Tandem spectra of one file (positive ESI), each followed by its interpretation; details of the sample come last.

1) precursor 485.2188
243.113; 100.0 C14H15N2O2+ / 152.058; 24.7 C7H8N2O2+• / 215.118; 13.5 C13H15N2O+ / 187.123; 10.5 C12H15N2+ / 151.050; 6.6 C7H7N2O2+ / 211.108; 2.7 / 160.112; 2.2
Annotation: Composition C28H29N4O4+; not identified further. RT = 241 s

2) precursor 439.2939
439.291; 100.0 precursor / 229.155; 91.5 C11H21N2O3+ / 326.208; 74.5 C16H28N3O4+ / 280.202; 55.2 C15H26N3O2+ / 227.176; 54.9 C12H23N2O2+ / 209.129; 50.7 C11H17N2O2+ / 86.097; 46.5 C5H12N+ / 181.134; 39.8 C10H17N2O+ /
211.144; 36.8 C11H19N2O2+ / 183.149; 36.6 C10H19N2O+ / 84.081; 33.0 C5H10N+ / 308.197; 29.2 C16H26N3O3+ / 213.160; 23.4 C11H21N2O2+ / 82.066; 12.8 C5H8N+ / 290.186; 12.8 C16H24N3O2+ / 98.061; 12.7 C5H8NO+ /
126.055; 10.4 C6H8NO2+ / 235.181; 8.4 C14H23N2O+ / 195.113; 7.8 C10H15N2O2+ / 230.129; 7.5 C13H16N3O+ / 421.283; 6.6 C22H37N4O4+ loss of H2O / 393.217; 6.3
Annotation: Likely formula C22H38N4O5 ([M+H]+, ion C22H39N4O5+). RT = 227 s

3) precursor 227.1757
86.097; 100.0 C5H12N+ / 227.175; 47.2 precursor / 154.159; 15.9 C10H20N+ loss of C2H3NO2 / 182.154; 14.5 C11H20NO+ loss of CH3NO / 114.092; 11.6 C6H12NO+ / 199.180; 9.3 C11H23N2O+ loss of CO / 86.061; 5.2 C4H8NO+ / 181.133; 5.1 C10H17N2O+ loss of C2H6O /
114.055; 4.6 C5H8NO2+ / 100.076; 3.8 / 154.123; 3.1 / 167.118; 2.7 / 199.144; 2.3
Annotation: Composition C12H23N2O2+; not identified further. Class: Carboxylic acids and derivatives. RT = 228 s

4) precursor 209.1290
149.107; 100.0 C9H13N2+ loss of C2H4O2 / 177.102; 71.5 C10H13N2O+ loss of CH4O / 209.128; 54.8 precursor / 153.138; 14.6 C9H17N2+ loss of C2O2 / 181.133; 11.7 C10H17N2O+ loss of CO / 123.092; 5.3 C7H11N2+ loss of C4H6O2 / 181.097; 4.0 / 113.071; 3.9 /
124.112; 3.6 / 139.087; 3.1
Annotation: Best ion formula, uncertain: C11H17N2O2+. RT = 240 s

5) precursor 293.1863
120.081; 100.0 C8H10N+ / 146.118; 32.1 C7H16NO2+ / 86.097; 19.4 C5H12N+ / 293.185; 5.8 precursor / 233.165; 3.7 / 180.102; 2.8 / 103.055; 2.1
Annotation: Composition C16H25N2O3+; not identified further. Class: Carboxylic acids and derivatives. RT = 232 s

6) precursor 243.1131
187.123; 100.0 C12H15N2+ loss of C2O2 / 215.118; 74.5 C13H15N2O+ loss of CO / 160.112; 35.8 C11H14N+ loss of C3HNO2 / 183.113; 20.1 / 243.112; 16.8 precursor / 170.096; 16.3 C12H12N+ loss of C2H3NO2 / 211.108; 14.1 / 152.058; 7.1 /
91.055; 5.5 C7H7+ / 86.061; 5.5 C4H8NO+ / 197.107; 4.5 C13H13N2+ loss of CH2O2 / 167.118; 3.5 / 155.118; 2.2 / 114.055; 2.0
Annotation: Composition C14H15N2O2+; not identified further. RT = 239 s

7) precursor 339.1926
293.186; 100.0 C16H25N2O3+ loss of CH2O2 / 339.192; 74.9 precursor / 194.118; 55.8 C11H16NO2+ / 206.154; 43.8 C13H20NO+ / 136.076; 41.4 C8H10NO+ / 86.097; 28.7 C5H12N+ / 252.160; 23.0 C14H22NO3+ loss of C3H5NO2 / 165.055; 21.3 C9H9O3+ /
182.081; 19.0 C9H12NO3+ / 132.102; 15.8 C6H14NO2+ / 196.097; 11.9 C10H14NO3+ / 176.107; 11.1 C11H14NO+ / 222.113; 10.8 C12H16NO3+ / 321.181; 9.8 C17H25N2O4+ loss of H2O / 150.092; 9.8 C9H12NO+ / 279.134; 9.2 C14H19N2O4+ loss of C3H8O /
178.123; 8.8 C11H16NO+ / 249.196; 8.6 C15H25N2O+ loss of C2H2O4 / 180.077; 8.1 / 164.107; 7.0 C10H14NO+ / 294.189; 6.9 / 265.191; 6.6 C15H25N2O2+ loss of C2H2O3
Annotation: Likely formula C17H26N2O5 ([M+H]+, ion C17H27N2O5+). Class: Carboxylic acids and derivatives. RT = 231 s

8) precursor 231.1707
86.097; 100.0 C5H12N+ / 86.061; 40.1 C4H8NO+ / 199.108; 29.2 / 231.171; 13.0 precursor / 132.102; 8.5 C6H14NO2+ loss of C5H9NO / 130.050; 6.1 C5H8NO3+ / 185.165; 5.9 C10H21N2O+ loss of CH2O2 / 118.087; 3.3 /
110.061; 3.0 / 82.066; 2.6
Annotation: Likely formula C11H22N2O3 ([M+H]+, ion C11H23N2O3+). Class: Carboxylic acids and derivatives. RT = 237 s

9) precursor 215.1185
187.123; 100.0 C12H15N2+ loss of CO / 215.118; 51.2 precursor / 160.112; 49.4 C11H14N+ loss of C2HNO / 170.097; 21.2 C12H12N+ loss of CH3NO / 91.055; 11.5 C7H7+ / 197.108; 5.4 C13H13N2+ loss of H2O / 114.055; 3.3 / 86.097; 3.0 /
124.063; 2.5 / 103.055; 2.2
Annotation: Composition C13H15N2O+; not identified further. RT = 240 s

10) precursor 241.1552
241.155; 100.0 precursor / 100.076; 72.7 C5H10NO+ / 181.134; 56.4 C10H17N2O+ loss of C2H4O2 / 98.061; 22.7 C5H8NO+ / 213.160; 22.2 C11H21N2O2+ loss of CO / 209.129; 17.1 C11H17N2O2+ loss of CH4O / 128.071; 15.0 C6H10NO2+ / 125.071; 5.6 C6H9N2O+ /
114.092; 4.7 C6H12NO+ / 86.097; 4.2 C5H12N+ / 153.139; 2.3 / 153.066; 2.2 / 126.055; 1.7 / 114.055; 1.7
Annotation: Likely formula C12H20N2O3 ([M+H]+, ion C12H21N2O3+). Class: Carboxylic acids and derivatives. RT = 229 s.
Possible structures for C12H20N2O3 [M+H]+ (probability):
Gallaecimonamide B, COC12CCCN1C(=O)C(CC(C)C)NC2=O, p=0.21
Methylcordysinin A, COC1CCC2C(=O)NC(CC(C)C)C(=O)N12, p=0.13
none of these, p=0.66

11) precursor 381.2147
110.072; 100.0 C5H8N3+ / 222.124; 88.3 C11H16N3O2+ / 155.070; 55.6 C8H11O3+ / 381.214; 46.8 precursor / 250.119; 41.8 C12H16N3O3+ / 268.129; 15.3 C12H18N3O4+ / 86.097; 7.9 C5H12N+ / 250.155; 3.8 /
363.203; 3.7 / 227.175; 3.6 / 335.207; 3.6 / 194.129; 3.4 / 222.160; 3.2 / 156.077; 2.7 / 227.140; 2.6 / 317.187; 2.2
Annotation: Likely formula C18H28N4O5 ([M+H]+, ion C18H29N4O5+). Class: Carboxylic acids and derivatives. RT = 236 s

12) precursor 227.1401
86.097; 100.0 C5H12N+ / 227.139; 73.4 precursor / 182.154; 14.6 / 114.092; 12.1 C6H12NO+ / 86.061; 12.0 C4H8NO+ / 154.159; 9.4 / 181.134; 9.4 C10H17N2O+ loss of CH2O2 / 114.055; 9.3 C5H8NO2+ /
210.113; 8.7 C11H16NO3+ loss of NH3 / 100.076; 8.5 C5H10NO+ / 199.181; 7.1 / 167.118; 6.7 C9H15N2O+ loss of C2H4O2 / 199.144; 5.3 C10H19N2O2+ loss of CO / 153.139; 4.0 / 182.118; 3.9 / 154.123; 3.9 /
84.081; 3.6 / 195.113; 3.4 / 98.061; 3.3 / 209.129; 2.6 / 98.097; 2.2
Annotation: Composition C11H19N2O3+; not identified further. Class: Carboxylic acids and derivatives. RT = 241 s

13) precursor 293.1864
150.091; 100.0 C9H12NO+ / 180.102; 29.2 C10H14NO2+ / 86.097; 23.9 C5H12N+ / 247.119; 21.4 / 120.081; 19.1 C8H10N+ / 180.040; 8.6 / 179.056; 6.5 / 229.108; 3.4 /
122.060; 2.5 / 233.129; 2.2 / 136.051; 2.1
Annotation: Likely formula C16H24N2O3 ([M+H]+, ion C16H25N2O3+). Class: Carboxylic acids and derivatives. RT = 227 s

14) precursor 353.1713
178.123; 100.0 C11H16NO+ / 307.165; 46.8 C16H23N2O4+ loss of CH2O2 / 224.128; 25.2 C12H18NO3+ / 122.060; 20.3 C7H8NO+ / 353.170; 17.7 precursor / 251.103; 6.2 C12H15N2O4+ / 136.076; 5.2 C8H10NO+ / 110.060; 4.5 C6H8NO+ /
261.160; 4.0 / 150.128; 3.0 / 206.118; 2.1
Annotation: Likely formula C17H24N2O6 ([M+H]+, ion C17H25N2O6+). Class: Carboxylic acids and derivatives. RT = 236 s

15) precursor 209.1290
153.138; 100.0 C9H17N2+ loss of C2O2 / 181.133; 97.8 C10H17N2O+ loss of CO / 209.128; 67.0 precursor / 113.071; 64.1 C5H9N2O+ loss of C6H8O / 163.123; 26.7 C10H15N2+ loss of CH2O2 / 124.112; 19.9 C8H14N+ loss of C3H3NO2 / 114.055; 8.9 C5H8NO2+ loss of C6H9N / 191.118; 8.4 C11H15N2O+ loss of H2O /
181.099; 6.8 / 125.071; 5.1 C6H9N2O+ loss of C5H8O / 152.058; 4.7 / 137.107; 3.9 / 126.128; 3.1 / 96.045; 3.0 / 136.112; 2.3 / 97.065; 2.2
Annotation: Composition C11H17N2O2+; not identified further. RT = 222 s

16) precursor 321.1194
231.124; 100.0 C12H15N4O+ loss of C2H2O4 / 277.130; 64.2 C13H17N4O3+ loss of CO2 / 175.062; 26.8 C8H7N4O+ / 275.114; 22.2 C13H15N4O3+ loss of CH2O2 / 164.046; 18.1 C7H6N3O2+ / 136.051; 12.2 C6H6N3O+ / 208.035; 11.7 C8H6N3O4+ / 321.118; 9.3 precursor /
207.051; 8.6 C8H7N4O3+ / 303.109; 7.8 C14H15N4O4+ loss of H2O / 180.040; 5.0 C7H6N3O3+ / 163.062; 4.8 C7H7N4O+ / 233.140; 3.7
Annotation: Likely formula C14H16N4O5 ([M+H]+, ion C14H17N4O5+). Class: Carboxylic acids and derivatives. RT = 232 s

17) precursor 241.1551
241.155; 100.0 precursor / 100.076; 84.7 C5H10NO+ / 181.134; 51.3 C10H17N2O+ loss of C2H4O2 / 98.061; 16.8 C5H8NO+ / 209.129; 14.3 C11H17N2O2+ loss of CH4O / 128.071; 13.3 C6H10NO2+ / 213.160; 7.0 C11H21N2O2+ loss of CO / 114.092; 4.7 C6H12NO+ /
125.071; 3.9 C6H9N2O+ / 153.139; 3.6 C9H17N2+ loss of C3H4O3
Annotation: Likely formula C12H20N2O3 ([M+H]+, ion C12H21N2O3+). Class: Carboxylic acids and derivatives. RT = 235 s.
Possible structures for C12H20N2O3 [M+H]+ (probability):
Gallaecimonamide B, COC12CCCN1C(=O)C(CC(C)C)NC2=O, p=0.21
Methylcordysinin A, COC1CCC2C(=O)NC(CC(C)C)C(=O)N12, p=0.13
none of these, p=0.66

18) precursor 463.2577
207.113; 100.0 C11H15N2O2+ / 235.108; 72.5 C12H15N2O3+ / 86.097; 48.0 C5H12N+ / 116.071; 34.7 C5H10NO2+ / 120.081; 16.5 C8H10N+ / 348.192; 11.3 C18H26N3O4+ / 229.155; 8.9 C11H21N2O3+ / 162.092; 6.1 C10H12NO+ /
87.056; 4.3 C3H7N2O+ / 463.262; 3.8 / 303.171; 3.4
Annotation: Likely formula C23H34N4O6 ([M+H]+, ion C23H35N4O6+). Class: Polypeptides. RT = 227 s.
Possible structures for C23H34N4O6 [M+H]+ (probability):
CCC(C)C(NC(=O)C(Cc1ccccc1)NC(=O)C(N)CO)C(=O)N1CCCC1C(=O)O (in silico), p=0.07
CC(C)CC(NC(=O)C(Cc1ccccc1)NC(=O)C(N)CO)C(=O)N1CCCC1C(=O)O (in silico), p=0.07
none of these, p=0.86

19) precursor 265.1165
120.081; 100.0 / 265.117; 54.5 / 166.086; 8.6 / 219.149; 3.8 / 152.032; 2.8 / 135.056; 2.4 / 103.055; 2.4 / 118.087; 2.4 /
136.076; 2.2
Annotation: No annotation. RT = 225 s

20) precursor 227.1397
86.097; 100.0 C5H12N+ / 227.139; 87.2 precursor / 114.055; 16.9 C5H8NO2+ / 114.092; 12.2 C6H12NO+ / 181.133; 12.1 C10H17N2O+ loss of CH2O2 / 86.061; 11.5 C4H8NO+ / 154.123; 4.8 C9H16NO+ loss of C2H3NO2 / 209.128; 3.6 /
153.139; 3.3 / 98.060; 3.0 / 182.154; 2.5 / 100.076; 2.3 / 154.159; 2.2 / 125.071; 2.0
Annotation: Composition C11H19N2O3+; not identified further. Class: Carboxylic acids and derivatives. RT = 232 s

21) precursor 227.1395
227.139; 100.0 precursor / 86.097; 87.2 C5H12N+ / 181.134; 15.9 C10H17N2O+ loss of CH2O2 / 86.061; 13.3 C4H8NO+ / 100.076; 12.0 C5H10NO+ / 114.055; 10.5 C5H8NO2+ / 114.092; 9.5 C6H12NO+ / 167.118; 9.2 C9H15N2O+ loss of C2H4O2 /
199.144; 7.0 C10H19N2O2+ loss of CO / 154.123; 7.0 C9H16NO+ loss of C2H3NO2 / 153.139; 6.0 C9H17N2+ loss of C2H2O3 / 182.154; 5.6 / 98.061; 5.4 C5H8NO+ / 154.159; 4.4 / 209.129; 4.0 C11H17N2O2+ loss of H2O / 195.114; 3.3 /
199.181; 3.2 / 181.098; 2.4 / 125.071; 2.3 / 113.071; 2.2 / 182.118; 2.0 / 128.071; 1.9
Annotation: Composition C11H19N2O3+; not identified further. Class: Carboxylic acids and derivatives. RT = 226 s

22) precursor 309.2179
309.217; 100.0 precursor / 220.170; 96.9 C14H22NO+ loss of C3H7NO2 / 266.175; 89.5 C15H24NO3+ loss of C2H5N / 263.212; 72.7 C16H27N2O+ loss of CH2O2 / 150.128; 31.9 C10H16N+ / 164.107; 17.8 C10H14NO+ / 210.113; 10.8 C11H16NO3+ loss of C6H13N / 178.123; 9.8 C11H16NO+ /
136.076; 7.2 C8H10NO+ / 277.117; 6.6 / 291.207; 4.6 C17H27N2O2+ loss of H2O / 154.050; 3.7 / 235.217; 3.5 / 98.061; 3.3 / 249.121; 3.3 / 281.222; 3.3 /
86.097; 3.1 / 122.060; 3.0 / 107.086; 2.9 / 208.133; 2.5 / 164.032; 2.3 / 120.081; 2.0
Annotation: Likely formula C17H28N2O3 ([M+H]+, ion C17H29N2O3+). Class: Carboxylic acids and derivatives. RT = 224 s

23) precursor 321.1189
231.124; 100.0 C12H15N4O+ loss of C2H2O4 / 277.130; 58.8 C13H17N4O3+ loss of CO2 / 275.114; 43.7 C13H15N4O3+ loss of CH2O2 / 207.051; 25.3 C8H7N4O3+ / 175.062; 24.9 C8H7N4O+ / 164.046; 19.7 C7H6N3O2+ / 321.118; 18.1 precursor / 136.051; 11.7 C6H6N3O+ /
208.036; 10.1 C8H6N3O4+ / 303.109; 7.6 C14H15N4O4+ loss of H2O / 180.040; 7.5 C7H6N3O3+ / 163.061; 5.3 C7H7N4O+ / 257.103; 5.1 C13H13N4O2+ loss of CH2O2 + H2O / 233.140; 3.4 / 86.097; 3.3 / 229.109; 2.7 /
208.072; 2.5 / 120.081; 2.1 / 213.114; 2.0
Annotation: Likely formula C14H16N4O5 ([M+H]+, ion C14H17N4O5+). Class: Carboxylic acids and derivatives. RT = 238 s

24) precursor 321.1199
231.124; 100.0 C12H15N4O+ loss of C2H2O4 / 277.130; 53.7 C13H17N4O3+ loss of CO2 / 175.062; 21.4 C8H7N4O+ / 275.114; 17.7 C13H15N4O3+ loss of CH2O2 / 207.051; 16.2 C8H7N4O3+ / 164.045; 14.6 C7H6N3O2+ / 136.051; 10.6 C6H6N3O+ / 208.035; 8.4 C8H6N3O4+ /
163.061; 7.6 C7H7N4O+ / 321.119; 7.4 precursor / 303.109; 5.5 C14H15N4O4+ loss of H2O / 180.040; 3.6 / 233.140; 3.0 / 213.113; 2.1
Annotation: Likely formula C14H16N4O5 ([M+H]+, ion C14H17N4O5+). Class: Carboxylic acids and derivatives. RT = 226 s

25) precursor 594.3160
201.124; 100.0 C9H17N2O3+ / 120.081; 85.8 C8H10N+ / 207.113; 65.4 C11H15N2O2+ / 298.140; 64.2 C13H20N3O5+ / 229.118; 42.4 C10H17N2O4+ / 316.150; 27.4 C13H22N3O6+ / 235.108; 26.4 C12H15N2O3+ / 86.097; 24.2 C5H12N+ /
279.170; 20.5 C15H23N2O3+ / 445.209; 17.2 C22H29N4O6+ / 183.113; 8.6 C9H15N2O2+ / 417.213; 7.4 / 280.129; 6.7 C13H18N3O4+ / 211.108; 6.1 C10H15N2O3+ / 366.203; 5.8 C18H28N3O5+ / 189.102; 5.7 C11H13N2O+ /
400.187; 5.4 C21H26N3O5+ / 162.091; 4.3 C10H12NO+ / 132.102; 4.2 C6H14NO2+ / 141.102; 4.1 C7H13N2O+ / 463.219; 4.0 C22H31N4O7+ / 576.303; 3.2
Annotation: Likely formula C28H43N5O9 ([M+H]+, ion C28H44N5O9+). Class: Polypeptides. RT = 241 s

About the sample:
Organism or sample type: Alteromonas
MS platform: Q Exactive
Medium: iron-supplemented medium
Genotype: wild type
Extract: PPL SPE, acidified to pH 2
Dataset: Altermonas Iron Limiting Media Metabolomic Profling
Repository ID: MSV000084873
